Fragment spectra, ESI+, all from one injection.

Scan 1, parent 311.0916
[107.049, 95] [C7H7O+] [211.075, 138] [C14H11O2+ (C4H4O3 lost)] [219.081, 55] [C16H11O+ (C2H4O4 lost)] [247.075, 999] [C17H11O2+ (CH2O2 + H2O lost)] [248.078, 116] [249.091, 31] [265.086, 144] [C17H13O3+ (CH2O2 lost)] [311.091, 850] [C18H15O5+ precursor]
Identity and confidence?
Composition C18H15O5+; not identified further. Eluted at 191 s.

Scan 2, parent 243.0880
[172.087, 190] [C10H10N3+ (C2HNO2 lost)] [174.102, 12] [198.066, 21] [C11H8N3O+ (CH3NO lost)] [200.082, 41] [C11H10N3O+ (HNCO lost)] [216.077, 187] [C11H10N3O2+ (HCN lost)] [217.080, 11] [218.092, 10] [243.088, 999] [C12H11N4O2+ precursor]
Annotation?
[M+H]+, C12H10N4O2, O=c1[nH]c(=O)[nH]c2nc3cc(C)c(C)cc3nc12, lumichrome [level 2]. Eluted at 193 s.

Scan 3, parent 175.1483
[69.070, 32] [C5H9+ (C8H10 lost)] [81.070, 118] [C6H9+ (C7H10 lost)] [95.085, 66] [C7H11+ (C6H8 lost)] [105.070, 125] [C8H9+ (C5H10 lost)] [107.086, 32] [C8H11+ (C5H8 lost)] [119.086, 353] [C9H11+ (C4H8 lost)] [130.065, 266] [133.101, 536] [C10H13+ (C3H6 lost)] [147.117, 129] [C11H15+ (C2H4 lost)] [175.148, 999] [C13H19+ precursor]
What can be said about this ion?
Composition C13H19+; not identified further. Eluted at 194 s.

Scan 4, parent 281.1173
[107.049, 820] [C7H7O+ (C11H10O2 lost)] [133.065, 244] [C9H9O+ (C9H8O2 lost)] [145.065, 163] [C10H9O+ (C8H8O2 lost)] [159.081, 41] [C11H11O+ (C7H6O2 lost)] [161.060, 192] [C10H9O2+ (C8H8O lost)] [187.075, 325] [C12H11O2+ (C6H6O lost)] [235.112, 37] [C17H15O+ (CH2O2 lost)] [239.107, 86] [C16H15O2+ (C2H2O lost)] [263.107, 343] [C18H15O2+ (H2O lost)] [281.117, 999] [C18H17O3+ precursor]
Which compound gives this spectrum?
Composition C18H17O3+; not identified further. Eluted at 195 s.

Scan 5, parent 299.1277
[57.913, 72] [107.049, 826] [C7H7O+ (C11H12O3 lost)] [133.065, 468] [C9H9O+ (C9H10O3 lost)] [145.065, 274] [C10H9O+ (C8H10O3 lost)] [187.076, 338] [C12H11O2+ (C6H8O2 lost)] [253.086, 81] [263.107, 975] [C18H15O2+ (2 H2O lost)] [281.117, 999] [C18H17O3+ (H2O lost)] [282.120, 105] [299.130, 159] [C18H19O4+ precursor]
Annotation?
[M+H]+ of Enterolactone (C18H18O4); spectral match. O=C1OCC(Cc2cccc(O)c2)C1Cc1cccc(O)c1. Eluted at 196 s.

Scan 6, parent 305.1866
[95.086, 35] [108.080, 48] [C7H10N+ (C10H15NO3 lost)] [124.076, 35] [138.091, 141] [C8H12NO+ (C9H13NO2 lost)] [166.086, 172] [C9H12NO2+ (C8H13NO lost)] [180.102, 999] [C10H14NO2+ (C7H11NO lost)] [181.105, 77] [245.165, 109] [C15H21N2O+ (C2H4O2 lost)] [305.184, 90] [C17H25N2O3+ precursor]
What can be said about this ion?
Composition C17H25N2O3+; not identified further. Eluted at 201 s.

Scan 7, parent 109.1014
[55.055, 65] [C4H7+ (C4H6 lost)] [67.055, 999] [C5H7+ (C3H6 lost)] [68.058, 34] [79.054, 58] [C6H7+ (C2H6 lost)] [81.070, 272] [C6H9+ (C2H4 lost)] [87.004, 69] [109.101, 779] [C8H13+ precursor]
Identity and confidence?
Composition C8H13+; not identified further. Eluted at 201 s.

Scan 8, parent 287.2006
[107.086, 97] [C8H11+ (C11H16O2 lost)] [133.101, 106] [C10H13+ (C9H14O2 lost)] [143.086, 85] [C11H11+ (C8H16O2 lost)] [145.101, 76] [C11H13+ (C8H14O2 lost)] [159.117, 91] [C12H15+ (C7H12O2 lost)] [169.101, 272] [C13H13+ (C6H14O2 lost)] [195.118, 76] [251.179, 366] [C19H23+ (2 H2O lost)] [269.190, 438] [C19H25O+ (H2O lost)] [287.200, 999] [C19H27O2+ precursor]
What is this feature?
Composition C19H27O2+; not identified further. Eluted at 202 s.

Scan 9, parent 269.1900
[80.922, 58] [107.085, 59] [C8H11+ (C11H14O lost)] [109.102, 73] [C8H13+ (C11H12O lost)] [143.085, 67] [C11H11+ (C8H14O lost)] [145.101, 93] [C11H13+ (C8H12O lost)] [161.096, 60] [C11H13O+ (C8H12 lost)] [173.132, 195] [C13H17+ (C6H8O lost)] [223.148, 55] [C17H19+ (C2H6O lost)] [251.180, 110] [C19H23+ (H2O lost)] [269.190, 999] [C19H25O+ precursor]
Which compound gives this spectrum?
Composition C19H25O+; not identified further. Eluted at 203 s.

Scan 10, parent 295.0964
[207.081, 20] [C15H11O+ (C3H4O3 lost)] [221.096, 107] [C16H13O+ (C2H2O3 lost)] [225.091, 137] [C15H13O2+ (C3H2O2 lost)] [239.107, 20] [C16H15O2+ (C2O2 lost)] [249.091, 162] [C17H13O2+ (CH2O2 lost)] [253.086, 160] [C16H13O3+ (C2H2O lost)] [267.101, 346] [C17H15O3+ (CO lost)] [268.105, 28] [277.086, 73] [C18H13O3+ (H2O lost)] [295.096, 999] [C18H15O4+ precursor]
What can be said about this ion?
Composition C18H15O4+; not identified further. Eluted at 203 s.

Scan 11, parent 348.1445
[221.096, 54] [C16H13O+ (C2H9NO5 lost)] [225.091, 50] [C15H13O2+ (C3H9NO4 lost)] [249.090, 122] [C17H13O2+ (CH9NO4 lost)] [253.086, 35] [267.101, 309] [C17H15O3+ (CH7NO3 lost)] [277.085, 36] [285.111, 30] [295.096, 999] [C18H15O4+ (2 H2O + NH3 lost)] [296.099, 113] [313.106, 79] [C18H17O5+ (H2O + NH3 lost)]
Identity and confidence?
Likely formula C18H18O6 ([M+NH4]+, ion C18H22NO6+). Eluted at 204 s.
Chance of each structure for C18H18O6 [M+NH4]+: O=C(O)CCc1ccc(O)c(-c2cc(CCC(=O)O)ccc2O)c1: 9%; 2,2-bis(3-hydroxyphenyl)hexanedioic acid, O=C(O)CCCC(C(=O)O)(c1cccc(O)c1)c1cccc(O)c1: 4%; O=C(O)CCc1cccc(O)c1-c1c(O)cccc1CCC(=O)O (in silico): 3%; none of these: 84%

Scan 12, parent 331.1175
[107.049, 68] [C7H7O+] [109.102, 62] [C8H13+] [218.271, 58] [221.096, 190] [C16H13O+ (C2H6O5 lost)] [225.091, 109] [C15H13O2+ (C3H6O4 lost)] [249.091, 247] [C17H13O2+ (CH6O4 lost)] [253.085, 103] [267.101, 549] [C17H15O3+ (CH2O2 + H2O lost)] [277.851, 63] [295.095, 999] [C18H15O4+ (2 H2O lost)]
Best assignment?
Likely formula C18H18O6 ([M+H]+, ion C18H19O6+). Eluted at 205 s.
Chance of each structure for C18H18O6 [M+H]+: O=C(O)CCc1ccc(O)c(-c2cc(CCC(=O)O)ccc2O)c1: 26%; O=C(O)CCc1ccc(Oc2cc(CCC(=O)O)ccc2O)cc1: 8%; none of these: 66%

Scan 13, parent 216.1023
[91.054, 775] [C7H7+ (C6H7NO2 lost)] [117.070, 171] [C9H9+ (C4H5NO2 lost)] [143.086, 124] [C11H11+ (C2H3NO2 lost)] [151.938, 76] [156.081, 233] [C11H10N+ (C2H4O2 lost)] [172.076, 149] [C11H10NO+ (C2H4O lost)] [173.083, 148] [C11H11NO+•] [174.092, 170] [C11H12NO+ (C2H2O lost)] [198.091, 187] [C13H12NO+ (H2O lost)] [216.102, 999] [C13H14NO2+ precursor]
Which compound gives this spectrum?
Composition C13H14NO2+; not identified further. Eluted at 209 s.

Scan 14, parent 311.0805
[68.050, 57] [92.049, 67] [C6H6N+] [108.044, 409] [C6H6NO+] [154.061, 36] [C6H8N3O2+ (C6H7NO2S lost)] [155.069, 58] [156.011, 707] [C6H6NO2S+ (C6H9N3O2 lost)] [156.077, 869] [C6H10N3O2+ (C6H5NO2S lost)] [218.023, 121] [C6H8N3O4S+ (C6H7N lost)] [245.103, 187] [C12H13N4O2+ (H2O2S lost)] [311.081, 999] [C12H15N4O4S+ precursor]
What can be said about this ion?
Level 2: Sulfadimethoxine | C12H14N4O4S | [M+H]+ | COc1cc(NS(=O)(=O)c2ccc(N)cc2)nc(OC)n1 Could also be Sulfadoxine (COc1ncnc(NS(=O)(=O)c2ccc(N)cc2)c1OC). Eluted at 218 s.

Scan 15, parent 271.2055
[109.101, 69] [C8H13+ (C11H14O lost)] [145.101, 108] [C11H13+ (C8H14O lost)] [147.117, 77] [C11H15+ (C8H12O lost)] [159.117, 129] [C12H15+ (C7H12O lost)] [161.096, 154] [C11H13O+ (C8H14 lost)] [171.117, 66] [C13H15+ (C6H12O lost)] [207.033, 73] [227.179, 82] [C17H23+ (C2H4O lost)] [253.195, 470] [C19H25+ (H2O lost)] [271.205, 999] [C19H27O+ precursor]
Which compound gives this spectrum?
Composition C19H27O+; not identified further. Eluted at 222 s.

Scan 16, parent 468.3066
[83.025, 35] [110.071, 706] [C5H8N3+] [156.077, 999] [C6H10N3O2+] [468.307, 413] [C24H42N3O6+ precursor]
Which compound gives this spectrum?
Composition C24H42N3O6+; not identified further. Eluted at 228 s.

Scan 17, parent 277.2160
[79.054, 176] [C6H7+ (C12H22O2 lost)] [81.070, 186] [C6H9+ (C12H20O2 lost)] [93.070, 427] [C7H9+ (C11H20O2 lost)] [95.086, 196] [C7H11+ (C11H18O2 lost)] [105.070, 116] [C8H9+ (C10H20O2 lost)] [107.085, 318] [C8H11+ (C10H18O2 lost)] [121.101, 464] [C9H13+ (C9H16O2 lost)] [135.117, 436] [C10H15+ (C8H14O2 lost)] [163.075, 154] [C10H11O2+ (C8H18 lost)] [277.216, 999] [C18H29O2+ precursor]
Identity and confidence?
Composition C18H29O2+; not identified further. Class: Fatty Acyls. Eluted at 230 s.

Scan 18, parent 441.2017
[145.028, 200] [C9H5O2+] [177.055, 999] [C10H9O3+] [265.155, 204] [C14H21N2O3+ (C10H8O3 lost)]
Which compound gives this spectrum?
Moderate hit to Diferuloyl putrescine, COc1cc(C=CC(=O)NCCCCNC(=O)C=Cc2ccc(O)c(OC)c2)ccc1O; C24H28N2O6 as [M+H]+. The formula is firmer than the structure. Eluted at 232 s.

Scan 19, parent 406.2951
[59.961, 34] [104.951, 37] [145.102, 67] [C11H13+] [185.993, 47] [351.373, 47] [353.248, 93] [C24H33O2+ (2 H2O + NH3 lost)] [371.254, 53] [388.285, 389] [C24H38NO3+ (H2O lost)] [389.292, 55] [C24H39NO3+•] [406.296, 999] [C24H40NO4+ precursor]
Best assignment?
Composition C24H40NO4+; not identified further. Eluted at 233 s.
Chance of each structure for C24H39NO4 [M+H]+: CC(CCC(=O)O)C1CCC2C3C(O)CC4CC(N)CCC4(C)C3CC(=O)C12C: 11%; CC(CCC(=O)O)C1CCC2C3CCC4CC(O)CCC4(C)C3CC(=O)NC12C: 8%; CC(CCC(=O)O)C1CCC2C3NC(=O)CC4CC(O)CCC4(C)C3CCC12C: 7%; CC(CCC(=O)O)C1CCC2C3C(=NO)CC4CC(O)CCC4(C)C3CCC12C: 4%; CC(CCC(N)=O)C1CCC2C3C(O)CC4CC(O)CCC4(C)C3CC(=O)C12C: 4%; none of these: 66%

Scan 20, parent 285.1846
[81.070, 97] [C6H9+] [105.070, 65] [C8H9+ (C11H16O2 lost)] [145.101, 40] [C11H13+ (C8H12O2 lost)] [155.085, 81] [C12H11+ (C7H14O2 lost)] [157.101, 58] [C12H13+ (C7H12O2 lost)] [183.117, 106] [C14H15+ (C5H10O2 lost)] [211.148, 227] [C16H19+ (C3H6O2 lost)] [213.164, 85] [C16H21+ (C3H4O2 lost)] [239.180, 434] [C18H23+ (CH2O2 lost)] [285.185, 999] [C19H25O2+ precursor]
Which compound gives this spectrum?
Composition C19H25O2+; not identified further. Eluted at 234 s.

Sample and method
Sample origin: Rattus
MS platform: Q Exactive
Preparation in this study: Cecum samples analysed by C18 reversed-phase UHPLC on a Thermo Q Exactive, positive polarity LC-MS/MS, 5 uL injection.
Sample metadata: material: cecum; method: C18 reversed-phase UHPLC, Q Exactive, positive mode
Data set: SEED - Rat Cecum
